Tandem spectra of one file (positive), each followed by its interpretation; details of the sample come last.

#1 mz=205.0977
- big peaks (30-100%): 146.0273	146.0603 [C9H8NO+]	188.0710 [C11H10NO2+]
- mid-size peaks (10-30%): 87.0441 [C4H7O2+]	90.9767	102.0551 [C4H8NO2+]	116.0532	118.0654 [C8H8N+]	147.0637	159.0286	163.9402	189.0745	205.0975 [precursor]
- small peaks (0-10%): 132.0481
Result: The ion is C11H13N2O2+. Retention 1.5 min.
Structure candidates for C11H12N2O2 [M+H]+, most likely first: 26% Tryptophan, NC(Cc1c[nH]c2ccccc12)C(=O)O; 74% other

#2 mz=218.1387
- big peaks (30-100%): 72.0811 [C4H10N+]	84.0809 [C5H10N+]	86.0965 [C5H12N+]	134.0451 [C4H8NO4+]
- mid-size peaks (10-30%): 85.0649 [C5H9O+]	87.0999	88.0394 [C3H6NO2+]	102.0913 [C5H12NO+]	130.0503 [C5H8NO3+]	148.0969 [C6H14NO3+]	172.1333 [C9H18NO2+]
- small peaks (0-10%): 148.0609 [C5H10NO4+]	154.1227 [C9H16NO+]	172.0971 [C8H14NO3+]
Result: The ion is C10H20NO4+. Retention 1.5 min.

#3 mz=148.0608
- big peaks (30-100%): 84.0445 [C4H6NO+]	102.0550 [C4H8NO2+]	130.0502 [C5H8NO3+]
- mid-size peaks (10-30%): 107.9505	130.9668
- small peaks (0-10%): 56.0500 [C3H6N+]	84.0809	85.0479	89.9399	97.0076	122.0196	125.9613	130.0084	148.0605 [precursor]
Result: C5H9NO4, seen as [M+H]+; assigned to glutamic acid, NC(CCC(=O)O)C(=O)O. Retention 1.5 min.
Structure candidates for C5H9NO4 [M+H]+, most likely first: 90% glutamic acid, NC(CCC(=O)O)C(=O)O; 10% other

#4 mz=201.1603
- big peaks (30-100%): 86.0965 [C5H12N+]	128.1072 [C7H14NO+]	145.1338 [C7H17N2O+ from *NCCCCCNC(C)=O]
- mid-size peaks (10-30%): 142.1229 [C8H16NO+ from *CCCCCNC(=O)CC]	159.1492 [C8H19N2O+]	201.1602 [precursor]
- small peaks (0-10%): 72.0446 [C3H6NO+]	87.0998	129.1104	131.9746	146.1371
Result: C10H20N2O2, [M+H]+, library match (level 2). SMILES CCC(=O)NCCCCCNC(C)=O. Retention 1.6 min.

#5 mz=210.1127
- big peaks (30-100%): 96.0444 [C5H6NO+]	210.1127 [precursor]
- mid-size peaks (10-30%): 149.0600 [C9H9O2+]
- small peaks (0-10%): 69.0702 [C5H9+]	70.0654 [C4H8N+]	73.0650 [C4H9O+]	86.0965 [C5H12N+]	87.0441 [C4H7O2+]	122.0601 [C7H8NO+]	131.0495 [C9H7O+]	151.0392 [C8H7O3+]	163.1228	165.1027	193.0975
Result: The ion is C11H16NO3+. Retention 1.7 min.

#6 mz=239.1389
- big peaks (30-100%): 76.0759 [C3H10NO+]	134.0968 [C9H12N+]	152.0707 [C8H10NO2+]	239.1387 [precursor]
- mid-size peaks (10-30%): 84.0809 [C5H10N+]	89.0598	123.0443 [C7H7O2+]	130.0866 [C6H12NO2+]	134.0604 [C8H8NO+]	140.0709 [C7H10NO2+]	197.1284 [C10H17N2O2+]
- small peaks (0-10%): 58.0656 [C3H8N+]	84.9598	169.0971 [C8H13N2O2+]
Result: The ion is C12H19N2O3+. Retention 1.8 min.
Structure candidates for C12H18N2O3 [M+H]+, most likely first: 13% CC(=O)NC(CCCCn1cccc1)C(=O)O (in silico); 5% CCCC(=O)NCc1c(O)c(=O)cc(C)n1C; 82% other

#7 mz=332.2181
- big peaks (30-100%): 86.0965 [C5H12N+]	187.1444 [C9H19N2O2+]
- mid-size peaks (10-30%): 70.0654 [C4H8N+]	74.0603 [C3H8NO+]	84.0809 [C5H10N+]	101.0710 [C4H9N2O+]	188.1478	197.0188	215.1393 [C10H19N2O3+]
- small peaks (0-10%): 72.0811 [C4H10N+]	84.0442 [C4H6NO+]	91.8881	129.1021 [C6H13N2O+]	186.0444
Result: C15H30N3O5+; most likely C15H29N3O5 as [M+H]+. No structure assigned. Likely class: Carboxylic acids and derivatives. Retention 1.8 min.
Structure candidates for C15H29N3O5 [M+H]+, most likely first: 16% Thr-Leu-Val, CC(C)CC(NC(=O)C(N)C(C)O)C(=O)NC(C(=O)O)C(C)C; 11% Thr-Ile-Val, CCC(C)C(NC(=O)C(N)C(C)O)C(=O)NC(C(=O)O)C(C)C; 73% other

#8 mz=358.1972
- big peaks (30-100%): 70.0654 [C4H8N+]	86.0965 [C5H12N+]	132.1020 [C6H14NO2+]
- mid-size peaks (10-30%): 72.0810 [C4H10N+]	116.0708 [C5H10NO2+]	118.0862 [C5H12NO2+]	181.0973 [C9H13N2O2+]	196.1451 [C10H18N3O+]	197.1290 [C10H17N2O2+]	199.1085 [C9H15N2O3+]	199.1813 [C11H23N2O+]	209.0922 [C10H13N2O3+]	227.1026 [C10H15N2O4+]
- small peaks (0-10%): 341.2178
Result: C16H28N3O6+; most likely C16H27N3O6 as [M+H]+. No structure assigned. Likely class: Carboxylic acids and derivatives. Retention 1.8 min.
Structure candidates for C16H27N3O6 [M+H]+, most likely first: 6% Glu-Leu-Pro, CC(C)CC(NC(=O)C(N)CCC(=O)O)C(=O)N1CCCC1C(=O)O; 4% Glu-Ile-Pro, CCC(C)C(NC(=O)C(N)CCC(=O)O)C(=O)N1CCCC1C(=O)O; 90% other

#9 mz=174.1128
- big peaks (30-100%): 106.9921	125.0027	156.1020 [C8H14NO2+]
- mid-size peaks (10-30%): 57.0704 [C4H9+]	86.0965 [C5H12N+]	90.0550 [C3H8NO2+]	97.0076	97.0648 [C6H9O+]	100.1121 [C6H14N+]	128.1071 [C7H14NO+]	139.0755 [C8H11O2+]	146.0602	158.0028	174.1127 [precursor]
Result: The ion is C8H16NO3+. Retention 1.8 min.

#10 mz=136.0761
- big peaks (30-100%): 91.0542 [C7H7+]	136.0760 [precursor]
- small peaks (0-10%): 55.0547 [C4H7+]	55.9349	81.0701 [C6H9+]	92.0577	95.0855	110.0602 [C6H8NO+]	114.9711	128.9510
Result: The ion is C8H10NO+. Likely class: Benzene and substituted derivatives. Retention 1.9 min.

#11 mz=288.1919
- big peaks (30-100%): 130.0865 [C6H12NO2+]	143.1181 [C7H15N2O+]
- mid-size peaks (10-30%): 72.0810 [C4H10N+]	75.0555 [C2H7N2O+]	86.0965 [C5H12N+]	90.9766	128.1073 [C7H14NO+]	171.1128 [C8H15N2O2+]
- small peaks (0-10%): 84.0809 [C5H10N+]	116.0707 [C5H10NO2+]	118.0864 [C5H12NO2+]	142.1594 [C9H20N+]	144.1217	220.9347
Result: C13H26N3O4+; most likely C13H25N3O4 as [M+H]+. No structure assigned. Retention 1.9 min.
Structure candidates for C13H25N3O4 [M+H]+, most likely first: 21% Gly-Ile-Val, CCC(C)C(NC(=O)CN)C(=O)NC(C(=O)O)C(C)C; 10% Gly-Leu-Val, CC(C)CC(NC(=O)CN)C(=O)NC(C(=O)O)C(C)C; 69% other

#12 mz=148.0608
- big peaks (30-100%): 84.0445 [C4H6NO+]	102.0550 [C4H8NO2+]
- mid-size peaks (10-30%): 73.0650 [C4H9O+]	84.0808	97.0076	130.0501 [C5H8NO3+]	130.9668
- small peaks (0-10%): 88.9528	89.9400	107.9507	122.0197	130.0084	130.0867	148.0609 [precursor]
Result: C5H9NO4, seen as [M+H]+; assigned to glutamic acid, NC(CCC(=O)O)C(=O)O. Likely class: Carboxylic acids and derivatives. Retention 1.9 min.
Structure candidates for C5H9NO4 [M+H]+, most likely first: 91% glutamic acid, NC(CCC(=O)O)C(=O)O; 9% other

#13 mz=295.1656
- big peaks (30-100%): 72.0811 [C4H10N+]	84.0809 [C5H10N+]	114.0916 [C6H12NO+]	131.1182 [C6H15N2O+]	260.1028	278.1137	295.1652 [precursor]
- mid-size peaks (10-30%): 70.0655 [C4H8N+]	86.0966 [C5H12N+]	120.0811 [C8H10N+]	123.0442 [C7H7O2+]	139.0394 [C7H7O3+]	166.1227 [C10H16NO+]	236.1279 [C13H18NO3+]
Result: C15H23N2O4+; most likely C15H22N2O4 as [M+H]+. No structure assigned. Retention 1.9 min.
Structure candidates for C15H22N2O4 [M+H]+, most likely first: 14% CC(=O)NCCCCNC(=O)CCc1ccc(O)c(O)c1 (in silico); 4% 2-(6-aminohexanoylamino)-3-(4-hydroxyphenyl)propanoic acid, NCCCCCC(=O)NC(Cc1ccc(O)cc1)C(=O)O; 82% other

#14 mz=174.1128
- big peaks (30-100%): 72.0810 [C4H10N+]	118.0864 [C5H12NO2+]
- mid-size peaks (10-30%): 128.1072 [C7H14NO+]
- small peaks (0-10%): 57.0340 [C3H5O+]	73.0844	156.1020 [C8H14NO2+]
Result: C8H16NO3+; most likely C8H15NO3 as [M+H]+. No structure assigned. Likely class: Carboxylic acids and derivatives. Retention 2.0 min.
Structure candidates for C8H15NO3 [M+H]+, most likely first: 31% 3-methyl-2-(propanoylamino)butanoic acid, CCC(=O)NC(C(=O)O)C(C)C; 8% 2-(propanoylamino)pentanoic acid, CCCC(NC(=O)CC)C(=O)O; 61% other

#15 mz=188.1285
- big peaks (30-100%): 100.0757 [C5H10NO+]	162.0550
- small peaks (0-10%): 71.0495 [C4H7O+]	101.0791	146.0605
Result: The ion is C9H18NO3+. Retention 2.0 min.

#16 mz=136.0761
- big peaks (30-100%): 91.0543 [C7H7+]	119.0494 [C8H7O+]	136.0761 [precursor]
- mid-size peaks (10-30%): 120.0446 [C7H6NO+]	128.9510
- small peaks (0-10%): 55.9349	73.0650	81.0701 [C6H9+]	92.0577	95.0855	107.0854	109.0649 [C7H9O+]	110.0603 [C6H8NO+]	111.0554
Result: The ion is C8H10NO+. May be an in-source fragment. Retention 2.1 min.

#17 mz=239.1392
- big peaks (30-100%): 175.1233 [C11H15N2+]	221.1285 [C12H17N2O2+]
- mid-size peaks (10-30%): 136.0762 [C8H10NO+]	222.1324	239.1390 [precursor]
- small peaks (0-10%): 84.0809 [C5H10N+]	107.0605 [C6H7N2+]	137.0795	140.0458	165.0548 [C9H9O3+]	176.1266	182.0815 [C9H12NO3+]	211.1445 [C11H19N2O2+]
Result: C12H19N2O3+; most likely C12H18N2O3 as [M+H]+. No structure assigned. Retention 2.2 min.

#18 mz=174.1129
- big peaks (30-100%): 57.0704 [C4H9+]	85.0649 [C5H9O+]	90.0550 [C3H8NO2+]
- mid-size peaks (10-30%): 72.0811 [C4H10N+]	156.1020 [C8H14NO2+]
- small peaks (0-10%): 97.0649 [C6H9O+]	100.1121 [C6H14N+]	106.9920	118.0863 [C5H12NO2+]	125.0029	128.1073 [C7H14NO+]	174.1128 [precursor]
Result: C8H16NO3+; most likely C8H15NO3 as [M+H]+. No structure assigned. Likely class: Carboxylic acids and derivatives. Retention 2.2 min.
Structure candidates for C8H15NO3 [M+H]+, most likely first: 12% isovalerylalanine, CC(C)CC(=O)NC(C)C(=O)O; 3% 2-(pentanoylamino)propanoic acid, CCCCC(=O)NC(C)C(=O)O (in silico); 85% other

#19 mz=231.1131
- big peaks (30-100%): 86.0965	158.0965 [C11H12N+]	214.0866 [C13H12NO2+]	231.1126 [precursor]
- mid-size peaks (10-30%): 72.0811	105.0700	130.0655 [C9H8N+]	144.0812 [C10H10N+]	146.0603 [C9H8NO+]	159.0998	168.0809 [C12H10N+]	188.0711 [C11H10NO2+]
- small peaks (0-10%): 102.0551 [C4H8NO2+]	130.0503
Result: C13H14N2O2, [M+H]+: Tetrahydroharman-3-carboxylic acid or an isomer (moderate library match). CC1NC(C(=O)O)Cc2c1[nH]c1ccccc21. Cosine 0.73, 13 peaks. Retention 2.2 min.

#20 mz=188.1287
- big peaks (30-100%): 110.0966 [C7H12N+]	138.0917 [C8H12NO+]	156.1020 [C8H14NO2+]	170.1177 [C9H16NO2+]
- mid-size peaks (10-30%): 140.1074 [C8H14NO+]
- small peaks (0-10%): 69.0702 [C5H9+]	82.0653 [C5H8N+]	83.0857 [C6H11+]	95.0856 [C7H11+]	96.0808 [C6H10N+]	110.0602 [C6H8NO+]	111.0806 [C7H11O+]	139.0950	171.1211
Result: C9H18NO3+; most likely C9H17NO3 as [M+H]+. No structure assigned. Retention 2.2 min.

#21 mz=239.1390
- big peaks (30-100%): 84.0809 [C5H10N+]	126.0552 [C6H8NO2+]	148.1124 [C10H14N+]	175.1232 [C11H15N2+]	194.0817 [C10H12NO3+]	194.1180 [C11H16NO2+]	211.1446 [C11H19N2O2+]	239.1389 [precursor]
- mid-size peaks (10-30%): 130.0866 [C6H12NO2+]	134.0967 [C9H12N+]	148.0760 [C9H10NO+]	159.0443	221.1281 [C12H17N2O2+]	222.0765
Result: C12H19N2O3+; most likely C12H18N2O3 as [M+H]+. No structure assigned. Likely class: Carboxylic acids and derivatives. Retention 2.4 min.
Structure candidates for C12H18N2O3 [M+H]+, most likely first: 15% 2-amino-6-(2-formyl-5-methylpyrrol-1-yl)hexanoic acid, Cc1ccc(C=O)n1CCCCC(N)C(=O)O (in silico); 85% other

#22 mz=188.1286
- big peaks (30-100%): 110.0966 [C7H12N+]	138.0917 [C8H12NO+]	156.1020 [C8H14NO2+]	170.1177 [C9H16NO2+]
- mid-size peaks (10-30%): 140.1073 [C8H14NO+]
- small peaks (0-10%): 69.0702 [C5H9+]	93.0699 [C7H9+]	95.0856 [C7H11+]	96.0808 [C6H10N+]	110.0602 [C6H8NO+]	111.0806 [C7H11O+]	125.0964 [C8H13O+]	139.0950	171.1210
Result: C9H18NO3+; most likely C9H17NO3 as [M+H]+. No structure assigned. Retention 2.5 min.

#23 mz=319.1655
- big peaks (30-100%): 257.1647 [C16H21N2O+]	301.1546 [C17H21N2O3+]	319.1651 [precursor]
- mid-size peaks (10-30%): 123.0441 [C7H7O2+]	136.0396 [C7H6NO2+]	164.0706 [C9H10NO2+]	246.1362 [C14H18N2O2+•]	258.1683	283.1441 [C17H19N2O2+]	302.1579
- small peaks (0-10%): 124.0759 [C7H10NO+]	150.0914 [C9H12NO+]	247.1442 [C14H19N2O2+]	256.1330 [C16H18NO2+]
Result: C17H23N2O4+; most likely C17H22N2O4 as [M+H]+. No structure assigned. Retention 2.9 min.

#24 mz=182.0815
- big peaks (30-100%): 113.9639	136.0761 [C8H10NO+]	164.0706 [C9H10NO2+]
- mid-size peaks (10-30%): 131.9746	141.9589	159.9693	165.0741
- small peaks (0-10%): 72.9374	137.0794
Result: C9H12NO3+; most likely C9H11NO3 as [M+H]+. No structure assigned. Retention 2.9 min.

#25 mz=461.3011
- big peaks (30-100%): 84.0808 [C5H10N+]	86.0964 [C5H12N+]
- mid-size peaks (10-30%): 70.0654 [C4H8N+]	72.0811 [C4H10N+]	89.0598	91.8887	120.0810 [C8H10N+]	130.0868 [C6H12NO2+]	133.0648 [C9H9O+]	166.0864 [C9H12NO2+]	180.1022 [C10H14NO2+]	461.3006 [precursor]
- small peaks (0-10%): 124.0759 [C7H10NO+]	133.0864
Result: Best ion formula, uncertain: C26H41N2O5+. Retention 3.0 min.

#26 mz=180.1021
- big peaks (30-100%): 123.0806 [C8H11O+]	180.1021 [precursor]
- mid-size peaks (10-30%): 111.9684	136.0760 [C8H10NO+]	138.0916 [C8H12NO+]	164.0705 [C9H10NO2+]
- small peaks (0-10%): 107.0856 [C8H11+]	120.0811 [C8H10N+]	121.0887 [C8H11N+•]	121.1012 [C9H13+]	129.9792	135.1172	139.9635	162.0911 [C10H12NO+]
Result: The ion is C10H14NO2+. Retention 3.0 min.
Structure candidates for C10H13NO2 [M+H]+, most likely first: 30% XMC, CNC(=O)Oc1cc(C)cc(C)c1; 10% (2,6-dimethylphenyl) 2-aminoacetate, Cc1cccc(C)c1OC(=O)CN; 5% Xylylcarb, CNC(=O)Oc1ccc(C)c(C)c1; 55% other

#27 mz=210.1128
- big peaks (30-100%): 124.0759 [C7H10NO+]	210.1127 [precursor]
- mid-size peaks (10-30%): 164.1071 [C10H14NO+]	192.1022 [C11H14NO2+]
- small peaks (0-10%): 67.0545 [C5H7+]	123.0806 [C8H11O+]	125.0793	126.0916 [C7H12NO+]	138.0916 [C8H12NO+]	165.0911 [C10H13O2+]	166.1226 [C10H16NO+]	168.1023 [C9H14NO2+]	175.0755 [C11H11O2+]	194.1180
Result: The ion is C11H16NO3+. Retention 3.0 min.

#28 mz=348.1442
- big peaks (30-100%): 295.0965 [C18H15O4+]
- mid-size peaks (10-30%): 224.0918 [C11H14NO4+]	267.1015 [C17H15O3+]	296.0999	313.1069 [C18H17O5+]
- small peaks (0-10%): 81.0701 [C6H9+]	95.0854 [C7H11+]	121.1015 [C9H13+]	135.1171 [C10H15+]	180.1021 [C10H14NO2+]	222.1127 [C12H16NO3+]	249.0911 [C17H13O2+]	253.0860 [C16H13O3+]	268.1057
Result: C18H22NO6+; most likely C18H18O6 as [M+NH4]+. No structure assigned. Retention 3.2 min.
Structure candidates for C18H18O6 [M+NH4]+, most likely first: 20% O=C(O)CCc1ccc(O)c(-c2cc(CCC(=O)O)ccc2O)c1; 5% 2,2-bis(3-hydroxyphenyl)hexanedioic acid, O=C(O)CCCC(C(=O)O)(c1cccc(O)c1)c1cccc(O)c1; 75% other

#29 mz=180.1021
- big peaks (30-100%): 180.1020 [precursor]
- mid-size peaks (10-30%): 120.0809 [C8H10N+]
- small peaks (0-10%): 107.0730	121.0843	121.0886 [C8H11N+•]	122.0919	123.0805 [C8H11O+]	134.0966 [C9H12N+]	138.0916 [C8H12NO+]	162.0912 [C10H12NO+]	163.0946
Result: The ion is C10H14NO2+. May be an in-source fragment. Retention 3.5 min.

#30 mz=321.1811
- big peaks (30-100%): 138.0917 [C8H12NO+]	180.1021 [C10H14NO2+]
- mid-size peaks (10-30%): 124.0760 [C7H10NO+]	181.1056	257.1900
- small peaks (0-10%): 117.0701 [C9H9+]	159.1168 [C12H15+]	166.0867 [C9H12NO2+]	184.0971 [C9H14NO3+]	198.1129 [C10H16NO3+]	199.1489 [C15H19+]	239.1796	285.1846	303.1705 [C17H23N2O3+]
Result: C17H25N2O4+; most likely C17H24N2O4 as [M+H]+. No structure assigned. Retention 3.6 min.

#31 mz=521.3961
- big peaks (30-100%): 84.0809 [C5H10N+]	129.1024 [C6H13N2O+]	130.0865 [C6H12NO2+]	147.1129 [C6H15N2O2+]	503.3835 [C30H51N2O4+]
- mid-size peaks (10-30%): 86.0965 [C5H12N+]	107.0857 [C8H11+]	119.0857 [C9H11+]	133.1011 [C10H13+]	180.1022 [C10H14NO2+]	321.2572	339.2681	485.3740 [C30H49N2O3+]	521.3965 [precursor]
Result: C30H53N2O5+; most likely C30H52N2O5 as [M+H]+. No structure assigned. Likely class: Steroids and steroid derivatives. Retention 3.6 min.

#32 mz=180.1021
- big peaks (30-100%): 123.0807 [C8H11O+]	180.1022 [precursor]
- mid-size peaks (10-30%): 111.9685	122.0967 [C8H12N+]
- small peaks (0-10%): 91.8889	93.0699 [C7H9+]	120.0810 [C8H10N+]	121.0887	121.1015 [C9H13+]	129.9793	138.0917 [C8H12NO+]	139.9637	157.9741	162.0912 [C10H12NO+]
Result: The ion is C10H14NO2+. Retention 3.7 min.

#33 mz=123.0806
- big peaks (30-100%): 79.0181 [C5H3O+]	88.0232	123.0806 [precursor]
- mid-size peaks (10-30%): 56.9653	70.0129
- small peaks (0-10%): 81.0701 [C6H9+]	100.0244
Result: C8H11O+; most likely C8H10O as [M+H]+. No structure assigned. Retention 4.0 min.
